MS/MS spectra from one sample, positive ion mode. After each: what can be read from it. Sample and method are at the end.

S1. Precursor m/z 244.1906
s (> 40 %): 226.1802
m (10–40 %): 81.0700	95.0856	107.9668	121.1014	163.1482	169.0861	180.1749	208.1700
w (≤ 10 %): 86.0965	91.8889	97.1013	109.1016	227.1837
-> Likely formula C13H25NO3 ([M+H]+, ion C13H26NO3+). Class: Fatty Acyls. It comes off at 5.1 min.
Possible structures for C13H25NO3 [M+H]+ (probability): 13-amino-13-oxotridecanoic acid, NC(=O)CCCCCCCCCCCC(=O)O (in silico) (0.21); none of these (0.79)
Peak formulas, by exact mass: 226.1802 C13H24NO2+ loss of H2O; 208.1700 C13H22NO+ loss of 2 H2O; 180.1749 C12H22N+ loss of CH2O2 + H2O; 163.1482 C12H19+ loss of CH7NO3; 121.1014 C9H13+ loss of C4H13NO3; 109.1016 C8H13+ loss of C5H13NO3; 97.1013 C7H13+ loss of C6H13NO3; 95.0856 C7H11+ loss of C6H15NO3; 86.0965 C5H12N+ loss of C8H14O3; 81.0700 C6H9+ loss of C7H17NO3

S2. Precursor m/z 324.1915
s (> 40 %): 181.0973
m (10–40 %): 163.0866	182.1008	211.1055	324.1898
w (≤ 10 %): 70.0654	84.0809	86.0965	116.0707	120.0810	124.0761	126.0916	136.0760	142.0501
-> Formula C16H25N3O4 ([M+H]+), rings plus double bonds: 6. No structure assigned. It comes off at 2.5 min.
Peak formulas, by exact mass: 324.1898 precursor; 181.0973 C9H13N2O2+ loss of C7H13NO2; 163.0866 C9H11N2O+ loss of C7H15NO3; 126.0916 C7H12NO+ loss of C9H14N2O3; 86.0965 C5H12N+; 70.0654 C4H8N+

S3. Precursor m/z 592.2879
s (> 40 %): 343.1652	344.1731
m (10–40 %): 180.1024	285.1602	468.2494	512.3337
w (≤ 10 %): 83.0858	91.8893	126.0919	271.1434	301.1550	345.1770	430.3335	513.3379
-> No annotation. It comes off at 3.9 min.

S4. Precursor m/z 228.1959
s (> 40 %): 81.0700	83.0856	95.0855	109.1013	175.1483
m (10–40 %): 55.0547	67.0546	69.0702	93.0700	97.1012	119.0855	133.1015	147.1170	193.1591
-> Composition C13H26NO2+; not identified further. Class: Fatty Acyls. It comes off at 4.6 min.
Peak formulas, by exact mass: 193.1591 C13H21O+ loss of H2O + NH3; 175.1483 C13H19+ loss of 2 H2O + NH3; 147.1170 C11H15+ loss of C2H11NO2; 133.1015 C10H13+ loss of C3H13NO2; 119.0855 C9H11+ loss of C4H15NO2; 109.1013 C8H13+ loss of C5H13NO2; 97.1012 C7H13+ loss of C6H13NO2; 95.0855 C7H11+ loss of C6H15NO2; 93.0700 C7H9+ loss of C6H17NO2; 83.0856 C6H11+ loss of C7H15NO2; 81.0700 C6H9+ loss of C7H17NO2; 69.0702 C5H9+ loss of C8H17NO2; 67.0546 C5H7+ loss of C8H19NO2; 55.0547 C4H7+ loss of C9H19NO2

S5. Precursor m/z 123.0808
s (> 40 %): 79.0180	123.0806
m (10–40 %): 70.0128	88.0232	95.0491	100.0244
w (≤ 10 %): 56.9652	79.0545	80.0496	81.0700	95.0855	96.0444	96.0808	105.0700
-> Likely formula C8H10O ([M+H]+, ion C8H11O+). It comes off at 2.2 min.
Peak formulas, by exact mass: 123.0806 precursor; 105.0700 C8H9+ loss of H2O; 95.0855 C7H11+ loss of CO; 95.0491 C6H7O+ loss of C2H4; 81.0700 C6H9+ loss of C2H2O; 79.0545 C6H7+ loss of C2H4O; 79.0180 C5H3O+ loss of C3H8

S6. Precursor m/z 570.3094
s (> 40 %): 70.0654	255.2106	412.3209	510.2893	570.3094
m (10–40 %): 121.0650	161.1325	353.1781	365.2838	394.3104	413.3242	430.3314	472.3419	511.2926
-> Likely formula C29H47NO8S ([M+H]+, ion C29H48NO8S+). It comes off at 3.7 min.
Peak formulas, by exact mass: 570.3094 precursor; 510.2893 C27H44NO6S+ loss of C2H4O2; 472.3419 C29H46NO4+ loss of H2O4S; 430.3314 C27H44NO3+ loss of C2H4O5S; 412.3209 C27H42NO2+ loss of C2H6O6S; 394.3104 C27H40NO+ loss of C2H8O7S; 365.2838 C26H37O+; 353.1781 C19H29O4S+; 255.2106 C19H27+; 161.1325 C12H17+; 121.0650 C8H9O+; 70.0654 C4H8N+

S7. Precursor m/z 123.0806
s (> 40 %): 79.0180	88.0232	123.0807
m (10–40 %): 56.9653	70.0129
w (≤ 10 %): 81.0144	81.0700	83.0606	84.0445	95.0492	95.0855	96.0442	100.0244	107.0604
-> Likely formula C8H10O ([M+H]+, ion C8H11O+). It comes off at 4.1 min.
Peak formulas, by exact mass: 123.0807 precursor; 81.0700 C6H9+ loss of C2H2O; 79.0180 C5H3O+ loss of C3H8

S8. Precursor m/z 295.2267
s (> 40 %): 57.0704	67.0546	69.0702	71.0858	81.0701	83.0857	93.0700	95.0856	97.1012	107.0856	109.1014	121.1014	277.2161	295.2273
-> Composition C18H31O3+; not identified further. It comes off at 5.0 min.
Peak formulas, by exact mass: 295.2273 precursor; 277.2161 C18H29O2+ loss of H2O; 121.1014 C9H13+ loss of C9H18O3; 109.1014 C8H13+ loss of C10H18O3; 107.0856 C8H11+ loss of C10H20O3; 97.1012 C7H13+ loss of C11H18O3; 95.0856 C7H11+; 93.0700 C7H9+; 83.0857 C6H11+; 81.0701 C6H9+; 71.0858 C5H11+; 69.0702 C5H9+; 67.0546 C5H7+; 57.0704 C4H9+

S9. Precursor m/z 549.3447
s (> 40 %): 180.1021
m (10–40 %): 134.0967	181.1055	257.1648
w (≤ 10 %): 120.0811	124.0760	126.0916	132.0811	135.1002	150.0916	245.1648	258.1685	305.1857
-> Not annotated. It comes off at 4.4 min.

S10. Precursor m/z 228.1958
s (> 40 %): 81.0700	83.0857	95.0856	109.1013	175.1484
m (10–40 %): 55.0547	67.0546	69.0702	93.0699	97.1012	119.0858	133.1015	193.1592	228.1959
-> Composition C13H26NO2+; not identified further. Class: Fatty Acyls. It comes off at 4.0 min.
Peak formulas, by exact mass: 228.1959 precursor; 193.1592 C13H21O+ loss of H2O + NH3; 175.1484 C13H19+ loss of 2 H2O + NH3; 133.1015 C10H13+ loss of C3H13NO2; 119.0858 C9H11+ loss of C4H15NO2; 109.1013 C8H13+ loss of C5H13NO2; 97.1012 C7H13+ loss of C6H13NO2; 95.0856 C7H11+ loss of C6H15NO2; 93.0699 C7H9+ loss of C6H17NO2; 83.0857 C6H11+ loss of C7H15NO2; 81.0700 C6H9+ loss of C7H17NO2; 69.0702 C5H9+ loss of C8H17NO2; 67.0546 C5H7+ loss of C8H19NO2; 55.0547 C4H7+ loss of C9H19NO2

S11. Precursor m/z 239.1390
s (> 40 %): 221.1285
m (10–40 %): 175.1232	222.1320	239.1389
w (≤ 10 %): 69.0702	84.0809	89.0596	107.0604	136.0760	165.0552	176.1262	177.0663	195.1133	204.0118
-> Likely formula C12H18N2O3 ([M+H]+, ion C12H19N2O3+). Class: Carboxylic acids and derivatives. It comes off at 2.2 min.
Peak formulas, by exact mass: 239.1389 precursor; 221.1285 C12H17N2O2+ loss of H2O; 175.1232 C11H15N2+ loss of CH2O2 + H2O; 107.0604 C6H7N2+ loss of C6H12O3

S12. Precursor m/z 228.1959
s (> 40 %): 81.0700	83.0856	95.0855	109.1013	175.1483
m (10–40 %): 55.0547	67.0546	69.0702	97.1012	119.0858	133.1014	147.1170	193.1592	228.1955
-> Composition C13H26NO2+; not identified further. Class: Fatty Acyls. It comes off at 4.4 min.
Peak formulas, by exact mass: 228.1955 precursor; 193.1592 C13H21O+ loss of H2O + NH3; 175.1483 C13H19+ loss of 2 H2O + NH3; 147.1170 C11H15+ loss of C2H11NO2; 133.1014 C10H13+ loss of C3H13NO2; 119.0858 C9H11+ loss of C4H15NO2; 109.1013 C8H13+ loss of C5H13NO2; 97.1012 C7H13+ loss of C6H13NO2; 95.0855 C7H11+ loss of C6H15NO2; 83.0856 C6H11+ loss of C7H15NO2; 81.0700 C6H9+ loss of C7H17NO2; 69.0702 C5H9+ loss of C8H17NO2; 67.0546 C5H7+ loss of C8H19NO2; 55.0547 C4H7+ loss of C9H19NO2

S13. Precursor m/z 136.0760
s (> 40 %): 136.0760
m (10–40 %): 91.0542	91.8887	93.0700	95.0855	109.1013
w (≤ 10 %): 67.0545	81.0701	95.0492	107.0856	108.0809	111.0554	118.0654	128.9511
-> Composition C8H10NO+; not identified further. It comes off at 3.3 min.
Peak formulas, by exact mass: 136.0760 precursor; 118.0654 C8H8N+ loss of H2O; 108.0809 C7H10N+ loss of CO; 95.0492 C6H7O+ loss of C2H3N; 93.0700 C7H9+ loss of HNCO; 91.0542 C7H7+ loss of CH3NO; 81.0701 C6H9+ loss of C2HNO; 67.0545 C5H7+ loss of C3H3NO

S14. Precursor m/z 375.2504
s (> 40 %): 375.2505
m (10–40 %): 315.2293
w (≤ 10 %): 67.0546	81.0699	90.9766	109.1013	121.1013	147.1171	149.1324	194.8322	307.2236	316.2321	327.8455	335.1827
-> Likely formula C21H36O4 ([M+Na]+, ion C21H36NaO4+). It comes off at 4.8 min.
Peak formulas, by exact mass: 375.2505 precursor; 315.2293 C19H32NaO2+ loss of C2H4O2; 307.2236 C17H32NaO3+ loss of C4H4O; 149.1324 C11H17+; 147.1171 C11H15+; 121.1013 C9H13+; 109.1013 C8H13+; 81.0699 C6H9+; 67.0546 C5H7+

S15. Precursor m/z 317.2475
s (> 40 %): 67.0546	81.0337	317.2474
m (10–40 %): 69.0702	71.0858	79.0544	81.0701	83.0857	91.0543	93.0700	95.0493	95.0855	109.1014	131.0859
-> Composition C21H33O2+; not identified further. It comes off at 5.3 min.
Peak formulas, by exact mass: 317.2474 precursor; 131.0859 C10H11+ loss of C11H22O2; 109.1014 C8H13+; 95.0855 C7H11+; 95.0493 C6H7O+; 93.0700 C7H9+; 91.0543 C7H7+; 83.0857 C6H11+; 81.0701 C6H9+; 81.0337 C5H5O+; 79.0544 C6H7+; 71.0858 C5H11+; 69.0702 C5H9+; 67.0546 C5H7+

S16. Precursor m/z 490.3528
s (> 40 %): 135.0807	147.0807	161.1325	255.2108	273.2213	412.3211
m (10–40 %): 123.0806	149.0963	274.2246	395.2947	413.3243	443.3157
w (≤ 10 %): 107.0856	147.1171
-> Composition C29H48NO5+; not identified further. Class: Steroids and steroid derivatives. It comes off at 3.6 min.
Peak formulas, by exact mass: 443.3157 C28H43O4+ loss of CH5NO; 412.3211 C27H42NO2+ loss of C2H6O3; 395.2947 C27H39O2+ loss of C2H9NO3; 273.2213 C19H29O+; 255.2108 C19H27+; 161.1325 C12H17+; 149.0963 C10H13O+; 147.1171 C11H15+; 147.0807 C10H11O+; 135.0807 C9H11O+; 123.0806 C8H11O+; 107.0856 C8H11+

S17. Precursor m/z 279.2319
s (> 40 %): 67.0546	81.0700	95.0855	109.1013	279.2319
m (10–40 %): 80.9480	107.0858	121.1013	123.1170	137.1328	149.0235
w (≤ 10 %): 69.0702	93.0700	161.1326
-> Composition C18H31O2+; not identified further. Class: Fatty Acyls. It comes off at 5.3 min.
Peak formulas, by exact mass: 279.2319 precursor; 161.1326 C12H17+ loss of C6H14O2; 137.1328 C10H17+ loss of C8H14O2; 123.1170 C9H15+ loss of C9H16O2; 121.1013 C9H13+ loss of C9H18O2; 109.1013 C8H13+ loss of C10H18O2; 107.0858 C8H11+ loss of C10H20O2; 95.0855 C7H11+ loss of C11H20O2; 93.0700 C7H9+ loss of C11H22O2; 81.0700 C6H9+ loss of C12H22O2; 69.0702 C5H9+; 67.0546 C5H7+

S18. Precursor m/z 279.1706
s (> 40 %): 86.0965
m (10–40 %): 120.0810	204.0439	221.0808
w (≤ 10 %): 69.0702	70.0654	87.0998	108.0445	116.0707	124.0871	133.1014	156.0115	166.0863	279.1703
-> Likely formula C15H22N2O3 ([M+H]+, ion C15H23N2O3+). Class: Carboxylic acids and derivatives. It comes off at 2.5 min.
Possible structures for C15H22N2O3 [M+H]+ (probability): H-Ile-Phe, CCC(C)C(N)C(=O)NC(Cc1ccccc1)C(=O)O (0.16); H-Leu-Phe-OH, CC(C)CC(N)C(=O)NC(Cc1ccccc1)C(=O)O (0.12); none of these (0.72)
Peak formulas, by exact mass: 279.1703 precursor; 166.0863 C9H12NO2+ loss of C6H11NO; 133.1014 C10H13+ loss of C5H10N2O3; 120.0810 C8H10N+ loss of C7H13NO3; 86.0965 C5H12N+ loss of C10H11NO3; 69.0702 C5H9+

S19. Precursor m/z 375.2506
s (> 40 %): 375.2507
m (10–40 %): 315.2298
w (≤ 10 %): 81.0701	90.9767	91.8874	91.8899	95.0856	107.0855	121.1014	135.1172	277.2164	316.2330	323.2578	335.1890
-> Likely formula C21H36O4 ([M+Na]+, ion C21H36NaO4+). It comes off at 5.3 min.
Peak formulas, by exact mass: 375.2507 precursor; 323.2578 C20H35O3+ loss of CHNaO; 315.2298 C19H32NaO2+ loss of C2H4O2; 277.2164 C18H29O2+ loss of C3H7NaO2; 135.1172 C10H15+; 121.1014 C9H13+; 107.0855 C8H11+; 95.0856 C7H11+; 81.0701 C6H9+

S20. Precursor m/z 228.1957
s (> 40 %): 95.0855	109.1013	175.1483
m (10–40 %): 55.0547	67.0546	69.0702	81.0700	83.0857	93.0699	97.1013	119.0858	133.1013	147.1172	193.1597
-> Composition C13H26NO2+; not identified further. It comes off at 4.8 min.
Peak formulas, by exact mass: 193.1597 C13H21O+ loss of H2O + NH3; 175.1483 C13H19+ loss of 2 H2O + NH3; 147.1172 C11H15+ loss of C2H11NO2; 133.1013 C10H13+ loss of C3H13NO2; 119.0858 C9H11+ loss of C4H15NO2; 109.1013 C8H13+ loss of C5H13NO2; 97.1013 C7H13+ loss of C6H13NO2; 95.0855 C7H11+ loss of C6H15NO2; 93.0699 C7H9+ loss of C6H17NO2; 83.0857 C6H11+ loss of C7H15NO2; 81.0700 C6H9+ loss of C7H17NO2; 69.0702 C5H9+ loss of C8H17NO2; 67.0546 C5H7+ loss of C8H19NO2; 55.0547 C4H7+ loss of C9H19NO2

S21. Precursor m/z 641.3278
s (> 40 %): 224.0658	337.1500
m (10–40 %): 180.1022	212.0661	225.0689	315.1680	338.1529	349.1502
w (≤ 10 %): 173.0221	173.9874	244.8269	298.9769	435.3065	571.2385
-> Unassigned. It comes off at 4.5 min.

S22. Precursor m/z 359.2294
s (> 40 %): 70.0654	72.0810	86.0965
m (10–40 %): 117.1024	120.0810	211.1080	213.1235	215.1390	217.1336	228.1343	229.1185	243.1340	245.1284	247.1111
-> Likely formula C16H30N4O5 ([M+H]+, ion C16H31N4O5+). It comes off at 2.3 min.
Peak formulas, by exact mass: 245.1284 C14H17N2O2+ loss of C2H14N2O3; 243.1340 C11H19N2O4+ loss of C5H12N2O; 229.1185 C10H17N2O4+ loss of C6H14N2O; 228.1343 C10H18N3O3+ loss of C6H13NO2; 217.1336 C13H17N2O+ loss of C3H14N2O4; 215.1390 C10H19N2O3+ loss of C6H12N2O2; 213.1235 C10H17N2O3+ loss of C6H14N2O2; 211.1080 C10H15N2O3+ loss of C6H16N2O2; 120.0810 C8H10N+; 117.1024 C5H13N2O+; 86.0965 C5H12N+; 72.0810 C4H10N+; 70.0654 C4H8N+

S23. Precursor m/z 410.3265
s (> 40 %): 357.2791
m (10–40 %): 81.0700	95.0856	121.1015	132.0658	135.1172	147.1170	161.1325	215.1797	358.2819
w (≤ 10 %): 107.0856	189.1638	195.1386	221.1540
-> Composition C24H44NO4+; not identified further. Class: Steroids and steroid derivatives. It comes off at 5.1 min.
Peak formulas, by exact mass: 357.2791 C24H37O2+ loss of 2 H2O + NH3; 221.1540 C14H21O2+ loss of C10H23NO2; 215.1797 C16H23+ loss of C8H21NO4; 195.1386 C12H19O2+; 189.1638 C14H21+; 161.1325 C12H17+; 147.1170 C11H15+; 135.1172 C10H15+; 121.1015 C9H13+; 107.0856 C8H11+; 95.0856 C7H11+; 81.0700 C6H9+

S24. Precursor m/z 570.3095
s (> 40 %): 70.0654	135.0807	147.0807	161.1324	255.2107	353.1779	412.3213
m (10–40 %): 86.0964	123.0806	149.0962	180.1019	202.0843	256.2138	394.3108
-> Likely formula C29H47NO8S ([M+H]+, ion C29H48NO8S+). Class: Steroids and steroid derivatives. It comes off at 3.5 min.
Peak formulas, by exact mass: 412.3213 C27H42NO2+ loss of C2H6O6S; 394.3108 C27H40NO+ loss of C2H8O7S; 353.1779 C19H29O4S+; 255.2107 C19H27+; 180.1019 C10H14NO2+; 161.1324 C12H17+; 149.0962 C10H13O+; 147.0807 C10H11O+; 135.0807 C9H11O+; 123.0806 C8H11O+; 86.0964 C5H12N+; 70.0654 C4H8N+

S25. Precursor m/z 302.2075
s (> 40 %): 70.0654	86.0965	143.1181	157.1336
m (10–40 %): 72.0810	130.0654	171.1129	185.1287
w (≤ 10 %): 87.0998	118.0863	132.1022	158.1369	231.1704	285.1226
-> Likely formula C14H27N3O4 ([M+H]+, ion C14H28N3O4+). It comes off at 2.1 min.
Peak formulas, by exact mass: 231.1704 C11H23N2O3+ loss of C3H5NO; 185.1287 C9H17N2O2+ loss of C5H11NO2; 171.1129 C8H15N2O2+ loss of C6H13NO2; 157.1336 C8H17N2O+ loss of C6H11NO3; 143.1181 C7H15N2O+ loss of C7H13NO3; 132.1022 C6H14NO2+ loss of C8H14N2O2; 130.0654 C9H8N+ loss of C5H20N2O4; 118.0863 C5H12NO2+ loss of C9H16N2O2; 86.0965 C5H12N+; 72.0810 C4H10N+; 70.0654 C4H8N+

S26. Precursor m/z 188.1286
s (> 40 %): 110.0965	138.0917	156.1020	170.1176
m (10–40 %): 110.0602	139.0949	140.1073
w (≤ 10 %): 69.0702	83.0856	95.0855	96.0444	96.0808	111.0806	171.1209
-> Likely formula C9H17NO3 ([M+H]+, ion C9H18NO3+). It comes off at 2.2 min.
Peak formulas, by exact mass: 170.1176 C9H16NO2+ loss of H2O; 156.1020 C8H14NO2+ loss of CH4O; 140.1073 C8H14NO+ loss of CH4O2; 138.0917 C8H12NO+ loss of CH6O2; 111.0806 C7H11O+ loss of C2H7NO2; 110.0965 C7H12N+ loss of C2H6O3; 110.0602 C6H8NO+ loss of C3H10O2; 96.0808 C6H10N+ loss of C3H8O3; 96.0444 C5H6NO+ loss of C4H12O2; 95.0855 C7H11+ loss of C2H7NO3; 83.0856 C6H11+ loss of C3H7NO3; 69.0702 C5H9+ loss of C4H9NO3

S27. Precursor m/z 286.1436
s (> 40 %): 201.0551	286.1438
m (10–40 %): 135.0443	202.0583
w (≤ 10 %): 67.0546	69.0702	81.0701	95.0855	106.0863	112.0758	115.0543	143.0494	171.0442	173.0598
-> Tentative: Piperine (C17H19NO3, [M+H]+), O=C(C=CC=Cc1ccc2c(c1)OCO2)N1CCCCC1, or a close isomer. Belongs to Alkaloids and derivatives. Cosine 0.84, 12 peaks. It comes off at 4.8 min.
Peak formulas, by exact mass: 286.1438 precursor; 201.0551 C12H9O3+ loss of C5H11N; 173.0598 C11H9O2+ loss of C6H11NO; 171.0442 C11H7O2+ loss of C6H13NO; 143.0494 C10H7O+ loss of C7H13NO2; 135.0443 C8H7O2+ loss of C9H13NO; 115.0543 C9H7+ loss of C8H13NO3; 112.0758 C6H10NO+ loss of C11H10O2; 69.0702 C5H9+

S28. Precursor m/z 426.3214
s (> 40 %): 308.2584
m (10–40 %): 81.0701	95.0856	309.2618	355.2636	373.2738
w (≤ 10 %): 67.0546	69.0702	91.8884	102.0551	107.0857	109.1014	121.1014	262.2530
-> Composition C24H44NO5+; not identified further. It comes off at 4.4 min.
Peak formulas, by exact mass: 373.2738 C24H37O3+ loss of 2 H2O + NH3; 355.2636 C24H35O2+ loss of H9NO3; 308.2584 C19H34NO2+ loss of C5H10O3; 262.2530 C18H32N+ loss of C6H12O5; 121.1014 C9H13+; 109.1014 C8H13+; 107.0857 C8H11+; 102.0551 C4H8NO2+; 95.0856 C7H11+; 81.0701 C6H9+; 69.0702 C5H9+; 67.0546 C5H7+

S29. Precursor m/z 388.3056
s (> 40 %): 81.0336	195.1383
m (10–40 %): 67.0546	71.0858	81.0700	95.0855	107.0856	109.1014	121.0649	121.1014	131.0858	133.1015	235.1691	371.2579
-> Likely formula C21H38O5 ([M+NH4]+, ion C21H42NO5+). It comes off at 4.6 min.
Peak formulas, by exact mass: 195.1383 C12H19O2+ loss of C9H23NO3; 133.1015 C10H13+; 131.0858 C10H11+; 121.1014 C9H13+; 121.0649 C8H9O+; 109.1014 C8H13+; 107.0856 C8H11+; 95.0855 C7H11+; 81.0700 C6H9+; 81.0336 C5H5O+; 71.0858 C5H11+; 67.0546 C5H7+

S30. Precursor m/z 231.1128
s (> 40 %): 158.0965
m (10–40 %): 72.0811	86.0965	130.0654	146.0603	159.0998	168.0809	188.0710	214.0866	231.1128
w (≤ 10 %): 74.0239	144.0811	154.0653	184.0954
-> [M+H]+ of C13H14N2O2. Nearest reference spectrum Tetrahydroharman-3-carboxylic acid, N1C(C(=O)O)Cc2c([nH]c3ccccc23)C1C; the fit is partial, so an isomer is as likely. It comes off at 2.3 min.
Peak formulas, by exact mass: 231.1128 precursor; 214.0866 C13H12NO2+ loss of NH3; 188.0710 C11H10NO2+ loss of C2H5N; 168.0809 C12H10N+ loss of CH5NO2; 158.0965 C11H12N+ loss of C2H3NO2; 154.0653 C11H8N+ loss of C2H7NO2; 146.0603 C9H8NO+ loss of C4H7NO; 144.0811 C10H10N+ loss of C3H5NO2; 130.0654 C9H8N+ loss of C4H7NO2; 74.0239 C2H4NO2+ loss of C11H11N

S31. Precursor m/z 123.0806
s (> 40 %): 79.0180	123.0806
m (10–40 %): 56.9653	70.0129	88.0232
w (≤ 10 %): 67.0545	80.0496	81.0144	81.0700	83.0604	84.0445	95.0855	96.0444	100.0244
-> Likely formula C8H10O ([M+H]+, ion C8H11O+). It comes off at 3.6 min.
Peak formulas, by exact mass: 123.0806 precursor; 81.0700 C6H9+ loss of C2H2O; 79.0180 C5H3O+ loss of C3H8

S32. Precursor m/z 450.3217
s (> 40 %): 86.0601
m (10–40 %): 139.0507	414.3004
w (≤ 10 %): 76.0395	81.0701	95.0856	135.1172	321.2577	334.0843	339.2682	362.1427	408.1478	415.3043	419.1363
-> Composition C26H44NO5+; not identified further. It comes off at 4.5 min.
Possible structures for C26H43NO5 [M+H]+ (probability): glycodeoxycholic acid, CC(CCC(=O)NCC(=O)O)C1CCC2C3CCC4CC(O)CCC4(C)C3CC(O)C12C (0.26); none of these (0.74)
Peak formulas, by exact mass: 414.3004 C26H40NO3+ loss of 2 H2O; 339.2682 C24H35O+ loss of C2H9NO4; 321.2577 C24H33+ loss of C2H11NO5; 135.1172 C10H15+; 95.0856 C7H11+; 86.0601 C4H8NO+; 81.0701 C6H9+; 76.0395 C2H6NO2+

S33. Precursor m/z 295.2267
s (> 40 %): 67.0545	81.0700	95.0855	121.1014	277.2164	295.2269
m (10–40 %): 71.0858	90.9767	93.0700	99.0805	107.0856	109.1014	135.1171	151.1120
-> Composition C18H31O3+; not identified further. It comes off at 4.1 min.
Peak formulas, by exact mass: 295.2269 precursor; 277.2164 C18H29O2+ loss of H2O; 151.1120 C10H15O+ loss of C8H16O2; 135.1171 C10H15+ loss of C8H16O3; 121.1014 C9H13+ loss of C9H18O3; 109.1014 C8H13+ loss of C10H18O3; 107.0856 C8H11+ loss of C10H20O3; 99.0805 C6H11O+ loss of C12H20O2; 95.0855 C7H11+; 93.0700 C7H9+; 81.0700 C6H9+; 71.0858 C5H11+; 67.0545 C5H7+

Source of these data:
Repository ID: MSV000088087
